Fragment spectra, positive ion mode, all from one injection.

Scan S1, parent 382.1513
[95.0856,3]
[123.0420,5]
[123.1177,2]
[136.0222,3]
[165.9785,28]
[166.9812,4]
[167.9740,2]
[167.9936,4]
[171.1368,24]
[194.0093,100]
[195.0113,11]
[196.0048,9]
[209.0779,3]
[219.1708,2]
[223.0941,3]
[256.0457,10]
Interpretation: No annotation. Retention time: 471 s.

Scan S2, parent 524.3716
[86.0977,5]
[104.1077,24] C5H14NO+
[125.0002,7] C2H6O4P+
[184.0735,100] C5H15NO4P+
[185.0768,7]
[258.1103,2]
[341.3052,9] C21H41O3+
[342.3086,2]
[506.3603,4] C26H53NO6P+ (loss of H2O)
[524.3713,14] C26H55NO7P+ precursor
Interpretation: Fragments are those of a lysophosphatidylcholine. Mass fits LPC 18:0, C26H54NO7P, as [M+H]+. Retention time: 427 s.

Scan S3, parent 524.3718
[86.0974,5] C5H12N+
[104.1076,25] C5H14NO+
[125.0002,7] C2H6O4P+
[184.0735,100] C5H15NO4P+
[185.0768,8]
[258.1103,3]
[341.3052,9] C21H41O3+
[342.3092,2]
[506.3598,4] C26H53NO6P+ (loss of H2O)
[524.3715,13] C26H55NO7P+ precursor
Interpretation: LPC 18:0, C26H54NO7P, [M+H]+; lysophosphatidylcholine by its class-specific fragments. Branching and the place of the chain on the backbone are not determined. Retention time: 429 s.

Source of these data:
Species: Homo sapiens
Instrument: maXis
Study design: Preterm infants born to mothers with or without a history of asthma were followed in the NICU. Stool (FS) and breast milk feed (BMS) samples were profiled by untargeted LC-MS/MS to compare metabolomes between maternal asthma and control groups over the first weeks of life.
Method: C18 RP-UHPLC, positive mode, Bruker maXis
Material: milk feed
Clinical group: preterm infant
Project: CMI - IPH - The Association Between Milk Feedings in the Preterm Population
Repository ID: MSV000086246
